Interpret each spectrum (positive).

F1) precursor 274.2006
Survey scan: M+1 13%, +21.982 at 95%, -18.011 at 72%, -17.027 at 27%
57.0695 (1), 67.0539 (2), 69.0696 (2), 81.0694 (3), 84.0440 (19, C4H6NO+), 95.0851 (6, C7H11+), 100.0754 (1), 101.0535 (1), 119.0855 (2), 128.0702 (4), 129.0735 (3), 135.1165 (2), 196.1689 (100, C12H22NO+), 214.1798 (1), 238.1796 (2), 256.1899 (6, C14H26NO3+)
-> Ion C14H28NO4+, likely [M+H]+ of C14H27NO4; structure open. Confidence 0.76. RT 137 s. Energy setting: 35.

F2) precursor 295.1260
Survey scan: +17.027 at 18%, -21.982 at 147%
191.1564 (12), 196.0576 (80, C7H11NNaO4+), 295.1259 (100, precursor)
-> Composition C12H20N2NaO5+; not identified further. Another ion of the same compound would help confirm this. Confidence 0.96. RT 139 s. Energy setting: 35.

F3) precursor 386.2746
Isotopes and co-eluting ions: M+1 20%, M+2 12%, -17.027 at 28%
86.0959 (10), 87.0436 (28, C4H7O2+), 89.0593 (100, C4H9O2+), 101.0593 (10, C5H9O2+), 103.0750 (27, C5H11O2+), 113.8960 (6), 133.0854 (50, C6H13O3+), 147.1009 (18, C7H15O3+), 191.7812 (6), 205.1434 (8, C10H21O4+), 279.0553 (8), 325.3294 (7), 369.2472 (20, C17H37O8+), 375.3383 (6)
-> Ion C17H40NO8+, likely [M+NH4]+ of C17H36O8; structure open. Class: Organooxygen compounds. Confidence 0.95. RT 132 s. Energy setting: 35.

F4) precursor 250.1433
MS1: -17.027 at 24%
56.0492 (3), 91.0540 (3), 100.0753 (100, C5H10NO+), 101.0594 (6, C5H9O2+), 105.0695 (26, C8H9+), 115.1308 (2), 118.0853 (3), 126.9199 (2), 167.9525 (2), 231.0632 (2), 250.1430 (2, precursor)
-> Composition C14H20NO3+; not identified further. Confidence 0.98. RT 128 s. Energy setting: 35.

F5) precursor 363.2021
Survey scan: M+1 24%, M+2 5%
62.0877 (3), 70.0648 (7, C4H8N+), 72.0804 (43, C4H10N+), 72.9384 (3), 77.0526 (4), 133.9631 (4), 139.0861 (31, C7H11N2O+), 167.0808 (19, C8H11N2O2+), 179.1172 (47, C10H15N2O+), 207.1122 (34, C11H15N2O2+), 215.9888 (4), 235.1074 (15, C12H15N2O3+), 236.1387 (71, C12H18N3O2+), 238.1544 (30, C12H20N3O2+), 260.2035 (3), 264.1335 (29, C13H18N3O3+), 363.2017 (100, precursor)
-> Ion C18H27N4O4+; neutral C18H26N4O4, RDBE 8; structure open. RT 132 s. Energy setting: 35.

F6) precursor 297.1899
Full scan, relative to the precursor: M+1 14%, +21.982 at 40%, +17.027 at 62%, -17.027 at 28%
59.0489 (13, C3H7O+), 69.9840 (7), 71.0852 (9, C5H11+), 79.9308 (8), 81.0697 (9, C6H9+), 82.1076 (6), 87.0436 (25, C4H7O2+), 89.0593 (100, C4H9O2+), 89.9179 (7), 103.0388 (13, C4H7O3+), 119.0847 (8, C9H11+), 133.0854 (36, C6H13O3+), 139.0597 (7, C4H11O5+), 265.8805 (8)
-> Ion C13H29O7+, likely [M+H]+ of C13H28O7; structure open. Class: Organooxygen compounds. Confidence 0.93. RT 145 s. Energy setting: 35.
Ranked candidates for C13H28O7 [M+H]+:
  0.19 hexaethylene glycol monomethyl ether, COCCOCCOCCOCCOCCOCCO
  0.11 CC(CO)OCCOCCOCCOCCOCCO (in silico)
  0.10 OCCCOCCOCCOCCOCCOCCO
  0.09 CC(O)COCCOCCOCCOCCOCCO
  0.51 other

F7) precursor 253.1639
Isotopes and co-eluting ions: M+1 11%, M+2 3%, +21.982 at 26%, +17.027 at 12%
59.0489 (22, C3H7O+), 70.0646 (7), 87.0438 (14, C4H7O2+), 89.0593 (100, C4H9O2+), 98.9838 (21), 99.8800 (6), 103.0386 (14, C4H7O3+), 133.0855 (31, C6H13O3+), 226.1000 (5)
-> Ion C11H25O6+, likely [M+H]+ of C11H24O6; structure open. Class: Organooxygen compounds. Confidence 0.98. RT 145 s. Energy setting: 35.
Ranked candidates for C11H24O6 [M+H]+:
  0.09 2,5,8,11,14-Pentaoxahexadecan-16-ol, COCCOCCOCCOCCOCCO
  0.03 COCCOCCOCOCCOCCOC
  0.88 other

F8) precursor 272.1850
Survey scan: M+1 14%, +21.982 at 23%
57.0333 (1), 67.0540 (2), 71.0489 (1), 81.0696 (1), 86.0961 (1), 91.0539 (1), 93.0696 (2), 95.0852 (2), 97.0645 (2), 107.0852 (2), 109.1009 (2), 111.0801 (2), 119.0852 (5, C9H11+), 135.1164 (3), 137.0957 (1), 149.1321 (2), 159.1163 (2), 177.1269 (2), 194.1534 (10, C12H20NO+), 212.1639 (100, C12H22NO2+), 230.1744 (1), 272.1846 (2, precursor)
-> Ion C14H26NO4+, likely [M+H]+ of C14H25NO4; structure open. Confidence 0.72. RT 130 s. Energy setting: 35.

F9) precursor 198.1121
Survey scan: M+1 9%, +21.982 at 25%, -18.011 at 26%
82.0647 (2), 91.0537 (2), 95.0851 (4), 110.0959 (14, C7H12N+), 120.0802 (3), 138.0908 (100, C8H12NO+), 180.1013 (23, C10H14NO2+), 198.1118 (4, precursor)
-> Ion C10H16NO3+, likely [M+H]+ of C10H15NO3; structure open. Confidence 0.96. RT 147 s. Energy setting: 35.

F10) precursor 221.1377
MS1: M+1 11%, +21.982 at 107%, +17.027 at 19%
55.0540 (18, C4H7+), 57.0696 (50, C4H9+), 59.0489 (60, C3H7O+), 83.0852 (6, C6H11+), 87.0437 (46, C4H7O2+), 89.0594 (19, C4H9O2+), 103.0386 (100, C4H7O3+), 103.0750 (61, C5H11O2+), 107.0698 (11, C4H11O3+), 119.0699 (10, C5H11O3+), 121.8372 (5)
-> Composition C10H21O5+; not identified further. Confidence 0.99. RT 129 s. Energy setting: 35.

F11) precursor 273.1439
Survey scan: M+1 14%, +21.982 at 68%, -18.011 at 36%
68.0787 (1), 70.0648 (5, C4H8N+), 75.0199 (1), 82.0648 (5, C5H8N+), 84.0804 (6, C5H10N+), 86.0961 (3), 116.0701 (2), 128.0702 (100, C6H10NO2+), 130.0647 (6, C9H8N+), 156.0654 (2), 195.1124 (6, C10H15N2O2+), 204.0685 (2), 227.1386 (5, C11H19N2O3+)
-> Ion C12H21N2O5+, likely [M+H]+ of C12H20N2O5; structure open. Confidence 0.98. RT 138 s. Energy setting: 35.
Ranked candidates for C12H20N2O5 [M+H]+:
  0.22 COC(=O)N1CCCC1C(=O)NC(C(=O)O)C(C)C (in silico)
  0.78 other

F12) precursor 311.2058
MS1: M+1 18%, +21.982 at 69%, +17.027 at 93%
59.0489 (43, C3H7O+), 79.0540 (10, C6H7+), 89.0593 (100, C4H9O2+), 133.0856 (39, C6H13O3+), 134.1063 (12), 144.8337 (10), 292.3293 (9)
-> Ion C14H31O7+, likely [M+H]+ of C14H30O7; structure open. Class: Organooxygen compounds. Confidence 0.95. RT 136 s. Energy setting: 35.
Ranked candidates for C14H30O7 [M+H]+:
  0.08 CC(O)COC(C)COCCOCCOCCOCCO (in silico)
  0.07 CC(CO)OCC(C)OCCOCCOCCOCCO (in silico)
  0.03 CC(O)COCCOCCOCCOCCOCC(C)O (in silico)
  0.82 other

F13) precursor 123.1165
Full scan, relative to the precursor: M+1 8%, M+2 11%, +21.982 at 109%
50.0406 (13), 67.0539 (17, C5H7+), 79.0539 (27, C6H7+), 80.0491 (22), 81.0696 (100, C6H9+), 123.1165 (40, precursor)
-> Composition C9H15+; not identified further. Confidence 1.00. RT 141 s. Energy setting: 35.

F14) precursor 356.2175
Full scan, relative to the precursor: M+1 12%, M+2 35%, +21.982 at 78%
70.0648 (100, C4H8N+), 72.0805 (4), 74.0746 (2), 83.0368 (2), 86.0960 (14, C5H12N+), 98.0597 (6, C5H8NO+), 100.0754 (4, C5H10NO+), 116.0701 (26, C5H10NO2+), 117.8963 (2), 126.0544 (3), 129.1017 (5, C6H13N2O+), 151.0216 (2), 197.1278 (4, C10H17N2O2+), 211.1437 (4), 225.1228 (3), 229.1540 (39, C11H21N2O3+), 321.2372 (3)
-> Ion C17H30N3O5+, likely [M+H]+ of C17H29N3O5; structure open. Confidence 0.99. RT 145 s. Energy setting: 35.

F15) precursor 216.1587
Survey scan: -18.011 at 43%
55.0540 (10, C4H7+), 56.0492 (6, C3H6N+), 69.0696 (5, C5H9+), 72.0442 (3), 81.0695 (10, C6H9+), 100.0753 (100, C5H10NO+), 101.0594 (5, C5H9O2+), 114.0906 (6, C6H12NO+), 151.8619 (3), 170.1535 (10, C10H20NO+), 198.1485 (13, C11H20NO2+)
-> Ion C11H22NO3+, likely [M+H]+ of C11H21NO3; structure open. Confidence 0.92. RT 127 s. Energy setting: 35.

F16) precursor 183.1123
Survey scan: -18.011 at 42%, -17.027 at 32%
70.0648 (20, C4H8N+), 72.0804 (19, C4H10N+), 82.0648 (26, C5H8N+), 85.9017 (12), 97.0756 (68, C5H9N2+), 97.0787 (12), 98.0596 (58, C5H8NO+), 113.9631 (31), 114.0909 (100, C6H12NO+), 120.0200 (12), 139.0862 (18, C7H11N2O+), 164.0015 (12), 183.1122 (66, precursor)
-> Composition C9H15N2O2+; not identified further. Confidence 0.98. RT 140 s. Energy setting: 35.

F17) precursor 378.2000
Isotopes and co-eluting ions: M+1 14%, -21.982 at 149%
99.0994 (3), 110.0556 (3), 168.0623 (4, C6H11NNaO3+), 187.1212 (3), 204.9704 (4), 215.1636 (4, C12H23O3+), 265.1152 (37, C11H18N2NaO4+), 279.1300 (5, C12H20N2NaO4+), 281.1456 (4, C12H22N2NaO4+), 342.2319 (4), 378.2000 (100, precursor)
-> Ion C17H29N3NaO5+, likely [M+Na]+ of C17H29N3O5; structure open. Another ion of the same compound would help confirm this. Confidence 0.92. RT 146 s. Energy setting: 35.

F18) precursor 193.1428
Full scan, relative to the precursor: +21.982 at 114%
57.0332 (4, C3H5O+), 59.0489 (100, C3H7O+), 87.0437 (2), 189.9853 (1)
-> Ion C9H21O4+, likely [M+H]+ of C9H20O4; structure open. Class: Organooxygen compounds. Confidence 0.98. RT 127 s. Energy setting: 35.
Ranked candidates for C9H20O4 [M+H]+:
  0.21 2-[2-(2-hydroxypropoxy)propoxy]propan-1-ol, CC(O)COC(C)COC(C)CO
  0.13 3-[3-(3-hydroxypropoxy)propoxy]propan-1-ol, OCCCOCCCOCCCO
  0.05 1-[2-(2-hydroxypropoxy)propoxy]propan-2-ol, CC(O)COCC(C)OCC(C)O
  0.61 other

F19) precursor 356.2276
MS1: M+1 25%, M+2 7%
70.9622 (6), 86.0960 (14), 87.0437 (100, C4H7O2+), 89.0593 (63, C4H9O2+), 103.0750 (9, C5H11O2+), 131.0698 (32, C6H11O3+), 133.0854 (31, C6H13O3+), 163.0957 (8, C7H15O4+), 175.0961 (24, C8H15O4+), 177.1116 (11, C8H17O4+), 182.2034 (5), 209.8437 (5), 240.1378 (5), 251.1478 (5, C11H23O6+), 339.2008 (6, C15H31O8+), 356.2271 (34, precursor)
-> Ion C15H34NO8+, likely [M+NH4]+ of C15H30O8; structure open. Confidence 0.91. RT 135 s. Energy setting: 35.
Ranked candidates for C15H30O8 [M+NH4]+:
  0.40 COCCOCCOCCOCCOCCOCCC(=O)OC
  0.04 COCCOCCOCCOCCOCCOCCOCC=O
  0.56 other

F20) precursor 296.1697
59.0489 (24, C3H7O+), 70.0649 (10), 87.0437 (66, C4H7O2+), 89.0593 (65, C4H9O2+), 103.0385 (100, C4H7O3+), 103.0749 (7, C5H11O2+), 131.0698 (30, C6H11O3+), 133.0854 (21, C6H13O3+), 147.0646 (16, C6H11O4+), 151.0854 (7), 155.0815 (5), 163.0958 (8, C7H15O4+), 165.1120 (7, C7H17O4+), 175.0960 (15, C8H15O4+), 177.1116 (16, C8H17O4+), 191.0901 (7, C8H15O5+), 208.1068 (7), 220.8225 (5), 251.1483 (12, C11H23O6+), 279.1430 (18, C12H23O7+)
-> Composition C12H26NO7+; not identified further. Confidence 0.91. RT 139 s. Energy setting: 35.

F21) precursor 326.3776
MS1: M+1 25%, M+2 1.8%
71.0852 (1, C5H11+), 98.9837 (1), 184.2054 (1, C12H26N+), 186.2209 (11, C12H28N+), 326.3770 (100, precursor)
-> Composition C22H48N+; not identified further. Class: Organonitrogen compounds. Confidence 1.00. RT 132 s. Energy setting: 35.

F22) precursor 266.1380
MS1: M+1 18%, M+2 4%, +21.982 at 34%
56.0492 (2), 100.0753 (100, C5H10NO+), 101.0593 (4, C5H9O2+), 107.0487 (27, C7H7O+), 118.0858 (5, C5H12NO2+), 121.0643 (2)
-> Composition C14H20NO4+; not identified further. Confidence 1.00. RT 139 s. Energy setting: 35.

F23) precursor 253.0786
59.0488 (32, C3H7O+), 70.0650 (14, C4H8N+), 72.0712 (9), 84.0808 (9, C5H10N+), 87.0436 (16, C4H7O2+), 89.0592 (100, C4H9O2+), 98.9837 (37), 103.0385 (37, C4H7O3+), 113.1414 (10), 133.0855 (20, C6H13O3+), 181.0211 (9, C5H6N2NaO4+), 253.0790 (63, precursor)
-> Composition C9H14N2NaO5+; not identified further. Class: Carboxylic acids and derivatives. Another ion of the same compound would help confirm this. Confidence 0.97. RT 148 s. Energy setting: 35.

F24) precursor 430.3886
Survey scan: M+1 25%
71.0851 (2), 85.1008 (1), 95.0851 (1), 311.2718 (1), 311.2934 (100, C20H39O2+), 430.3880 (42, precursor)
-> Composition C25H52NO4+; not identified further. Class: Fatty Acyls. Confidence 0.93. RT 146 s. Energy setting: 35.

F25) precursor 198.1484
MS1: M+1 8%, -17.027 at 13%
52.9363 (13), 55.0540 (40, C4H7+), 67.0539 (44, C5H7+), 69.0696 (100, C5H9+), 70.0647 (19, C4H8N+), 72.0805 (17, C4H10N+), 79.0539 (32, C6H7+), 81.0696 (24, C6H9+), 83.0851 (22, C6H11+), 91.0538 (73, C7H7+), 93.0696 (29, C7H9+), 95.0852 (24, C7H11+), 97.0644 (38, C6H9O+), 104.9242 (21), 107.0852 (28, C8H11+), 109.1010 (16, C8H13+), 121.1006 (18, C9H13+), 135.1163 (59, C10H15+), 152.1428 (26, C10H18N+), 180.1377 (15, C11H18NO+), 198.1485 (28, precursor)
-> Composition C11H20NO2+; not identified further. Confidence 0.96. RT 131 s. Energy setting: 35.

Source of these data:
Sample origin: Homo sapiens
Acquired on: Obitrap ID-X Tribrid
Run details: method: HILIC, positive ESI, metabolomics; decomposition stage: Skeletonised; clinical group: deceased body donor; time: 790 days post-mortem; material: tibial bone
Title: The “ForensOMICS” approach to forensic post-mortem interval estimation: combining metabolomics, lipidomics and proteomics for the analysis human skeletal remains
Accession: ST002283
